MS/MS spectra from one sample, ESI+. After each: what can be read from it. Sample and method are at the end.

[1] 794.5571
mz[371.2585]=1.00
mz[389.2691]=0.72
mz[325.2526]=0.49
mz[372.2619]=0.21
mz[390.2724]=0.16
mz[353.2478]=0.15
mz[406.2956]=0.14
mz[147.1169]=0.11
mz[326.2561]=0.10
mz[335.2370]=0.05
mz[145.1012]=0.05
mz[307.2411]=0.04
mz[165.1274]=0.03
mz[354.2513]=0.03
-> Composition C48H76NO8+; not identified further. This ion alone may not settle the call. Estimated probability 0.94. RT = 289 s.
Assigned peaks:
  m/z 145.1012 C11H13+
  m/z 147.1169 C11H15+
  m/z 307.2411 C23H31+
  m/z 325.2526 C23H33O+
  m/z 335.2370 C24H31O+
  m/z 353.2478 C24H33O2+
  m/z 371.2585 C24H35O3+
  m/z 389.2691 C24H37O4+
  m/z 406.2956 C24H40NO4+

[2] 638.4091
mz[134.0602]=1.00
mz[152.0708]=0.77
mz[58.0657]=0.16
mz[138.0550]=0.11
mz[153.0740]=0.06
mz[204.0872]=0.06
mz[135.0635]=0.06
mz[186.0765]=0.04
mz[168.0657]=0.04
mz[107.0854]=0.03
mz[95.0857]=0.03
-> Composition C38H56NO7+; not identified further. Likely class: Prenol lipids. Estimated probability 0.98. RT = 305 s.
Assigned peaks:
  m/z 58.0657 C3H8N+
  m/z 134.0602 C8H8NO+
  m/z 138.0550 C7H8NO2+
  m/z 152.0708 C8H10NO2+
  m/z 204.0872 C8H14NO5+

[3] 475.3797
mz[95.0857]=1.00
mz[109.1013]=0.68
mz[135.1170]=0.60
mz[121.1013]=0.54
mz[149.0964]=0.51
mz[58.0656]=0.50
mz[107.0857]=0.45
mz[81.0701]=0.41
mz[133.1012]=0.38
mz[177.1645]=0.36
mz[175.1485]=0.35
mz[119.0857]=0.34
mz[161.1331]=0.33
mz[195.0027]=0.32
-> Composition C30H51O4+; not identified further. Likely class: Prenol lipids. Estimated probability 1.00. RT = 310 s.
Assigned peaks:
  m/z 81.0701 C6H9+
  m/z 95.0857 C7H11+
  m/z 107.0857 C8H11+
  m/z 109.1013 C8H13+
  m/z 119.0857 C9H11+
  m/z 121.1013 C9H13+
  m/z 133.1012 C10H13+
  m/z 135.1170 C10H15+
  m/z 149.0964 C10H13O+
  m/z 161.1331 C12H17+
  m/z 175.1485 C13H19+
  m/z 177.1645 C13H21+

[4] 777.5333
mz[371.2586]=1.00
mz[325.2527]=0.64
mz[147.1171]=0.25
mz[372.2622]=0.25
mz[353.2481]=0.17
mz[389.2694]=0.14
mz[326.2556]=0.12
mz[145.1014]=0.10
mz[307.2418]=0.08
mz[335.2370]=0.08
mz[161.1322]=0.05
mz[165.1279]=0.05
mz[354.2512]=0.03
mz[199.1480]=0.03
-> Composition C48H73O8+; not identified further. Likely class: Steroids and steroid derivatives. Estimated probability 1.00. RT = 290 s.
Assigned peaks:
  m/z 145.1014 C11H13+
  m/z 147.1171 C11H15+
  m/z 161.1322 C12H17+
  m/z 165.1279 C11H17O+
  m/z 307.2418 C23H31+
  m/z 325.2527 C23H33O+
  m/z 335.2370 C24H31O+
  m/z 353.2481 C24H33O2+
  m/z 371.2586 C24H35O3+
  m/z 389.2694 C24H37O4+

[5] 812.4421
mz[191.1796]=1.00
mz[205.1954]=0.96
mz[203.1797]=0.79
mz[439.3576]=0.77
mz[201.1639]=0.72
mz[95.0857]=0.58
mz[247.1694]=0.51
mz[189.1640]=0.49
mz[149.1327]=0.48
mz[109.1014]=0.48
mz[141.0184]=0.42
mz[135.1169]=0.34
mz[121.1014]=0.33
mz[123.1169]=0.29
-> Ion C41H66NO15+, likely [M+NH4]+ of C41H62O15; structure open. Likely class: Prenol lipids. Estimated probability 0.93. RT = 296 s.
Assigned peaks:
  m/z 95.0857 C7H11+
  m/z 109.1014 C8H13+
  m/z 121.1014 C9H13+
  m/z 123.1169 C9H15+
  m/z 135.1169 C10H15+
  m/z 141.0184 C6H5O4+
  m/z 149.1327 C11H17+
  m/z 189.1640 C14H21+
  m/z 191.1796 C14H23+
  m/z 201.1639 C15H21+
  m/z 203.1797 C15H23+
  m/z 205.1954 C15H25+
  m/z 247.1694 C16H23O2+
  m/z 439.3576 C30H47O2+
Ranked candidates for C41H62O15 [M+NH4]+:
  Betavulgaroside IV, CC1(C)CCC2(C(=O)O)CCC3(C)C(=CCC4C5(C)CCC(OC6OC(C(=O)O)C(O)C(OC(OCC(=O)O)C(O)C(=O)O)C6O)C(C)(C)C5CCC43C)C2C1 0.43
  CC1C(OC2OC(C(=O)O)C(O)C(O)C2OC2OC(C(=O)O)C(O)C(O)C2O)CCC2(C)C1CCC1(C)C2CC=C2C3CC(C)(C(=O)O)CCC3(C)CCC21C 0.07
  none of these 0.50

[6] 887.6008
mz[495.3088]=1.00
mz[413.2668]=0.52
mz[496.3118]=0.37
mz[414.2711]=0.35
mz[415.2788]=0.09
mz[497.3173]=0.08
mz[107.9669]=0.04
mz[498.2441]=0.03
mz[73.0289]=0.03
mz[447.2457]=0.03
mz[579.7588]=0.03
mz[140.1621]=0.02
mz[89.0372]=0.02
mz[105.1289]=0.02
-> No annotation. RT = 299 s

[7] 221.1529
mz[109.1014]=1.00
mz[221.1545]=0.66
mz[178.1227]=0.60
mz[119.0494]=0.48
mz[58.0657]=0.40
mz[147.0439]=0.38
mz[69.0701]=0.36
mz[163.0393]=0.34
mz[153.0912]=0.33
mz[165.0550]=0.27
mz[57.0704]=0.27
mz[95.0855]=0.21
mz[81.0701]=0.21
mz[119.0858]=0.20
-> Composition C14H21O2+; not identified further. Estimated probability 1.00. RT = 304 s.
Assigned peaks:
  m/z 57.0704 C4H9+
  m/z 69.0701 C5H9+
  m/z 81.0701 C6H9+
  m/z 95.0855 C7H11+
  m/z 109.1014 C8H13+
  m/z 119.0494 C8H7O+
  m/z 119.0858 C9H11+
  m/z 153.0912 C9H13O2+ loss of C5H8
  m/z 221.1545 C14H21O2+ (precursor)

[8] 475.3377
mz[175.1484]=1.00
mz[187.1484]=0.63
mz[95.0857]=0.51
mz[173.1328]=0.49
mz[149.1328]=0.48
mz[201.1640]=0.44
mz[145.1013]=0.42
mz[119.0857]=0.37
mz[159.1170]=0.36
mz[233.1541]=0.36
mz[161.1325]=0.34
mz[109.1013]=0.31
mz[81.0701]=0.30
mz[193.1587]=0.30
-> Ion C29H47O5+, likely [M+H]+ of C29H46O5; structure open. Likely class: Prenol lipids. Estimated probability 0.93. RT = 281 s.
Assigned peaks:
  m/z 81.0701 C6H9+
  m/z 95.0857 C7H11+
  m/z 109.1013 C8H13+
  m/z 119.0857 C9H11+
  m/z 145.1013 C11H13+
  m/z 149.1328 C11H17+
  m/z 159.1170 C12H15+
  m/z 161.1325 C12H17+
  m/z 173.1328 C13H17+
  m/z 175.1484 C13H19+
  m/z 187.1484 C14H19+
  m/z 193.1587 C13H21O+
  m/z 201.1640 C15H21+
  m/z 233.1541 C15H21O2+

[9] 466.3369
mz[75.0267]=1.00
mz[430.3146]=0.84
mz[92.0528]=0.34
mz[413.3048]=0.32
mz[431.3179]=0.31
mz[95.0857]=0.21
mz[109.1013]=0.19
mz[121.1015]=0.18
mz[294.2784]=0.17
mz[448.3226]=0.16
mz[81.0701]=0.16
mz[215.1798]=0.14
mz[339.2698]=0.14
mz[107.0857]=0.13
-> Ion C27H48NO3S+, likely [M+H]+ of C27H47NO3S; structure open. Likely class: Steroids and steroid derivatives. Estimated probability 0.83. RT = 304 s.
Assigned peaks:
  m/z 75.0267 C3H7S+
  m/z 81.0701 C6H9+
  m/z 92.0528 C3H10NS+
  m/z 95.0857 C7H11+
  m/z 107.0857 C8H11+
  m/z 109.1013 C8H13+
  m/z 121.1015 C9H13+
  m/z 215.1798 C16H23+
  m/z 294.2784 C19H36NO+
  m/z 430.3146 C27H44NOS+ loss of 2 H2O
  m/z 448.3226 C27H46NO2S+ loss of H2O
Ranked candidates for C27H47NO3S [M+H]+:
  CSCCNC(=O)CCC(C)C1CCC2C3CCC4CC(O)CCC4(C)C3CC(O)C12C 0.16
  CSCCNC(=O)CCC(C)C1CCC2C3C(O)CC4CC(O)CCC4(C)C3CCC12C 0.11
  CSCCNC(=O)CCC(C)C1CCC2C3CC(O)C4CC(O)CCC4(C)C3CCC12C (in silico) 0.03
  none of these 0.70

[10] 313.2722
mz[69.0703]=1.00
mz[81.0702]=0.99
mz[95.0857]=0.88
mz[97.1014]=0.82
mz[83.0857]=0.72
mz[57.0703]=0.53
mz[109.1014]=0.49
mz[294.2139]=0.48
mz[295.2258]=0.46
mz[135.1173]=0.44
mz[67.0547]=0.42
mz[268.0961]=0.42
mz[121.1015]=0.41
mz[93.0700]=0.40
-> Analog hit: FA 18:1 | [M+H]+ | delta +30.0106 | +CH2O. So [M+H]+ of C19H36O3. The link is tentative. RT = 306 s.
Assigned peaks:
  m/z 57.0703 C4H9+
  m/z 67.0547 C5H7+
  m/z 69.0703 C5H9+
  m/z 81.0702 C6H9+
  m/z 83.0857 C6H11+
  m/z 93.0700 C7H9+
  m/z 95.0857 C7H11+
  m/z 97.1014 C7H13+
  m/z 109.1014 C8H13+
  m/z 121.1015 C9H13+
  m/z 135.1173 C10H15+

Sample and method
Species: Mus musculus
MS platform: Q Exactive
Method: C18 UHPLC, Q Exactive, positive mode
Material: feces
Strain: C57BL/6N
Study: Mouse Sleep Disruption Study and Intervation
Tags: Sleep Disruption
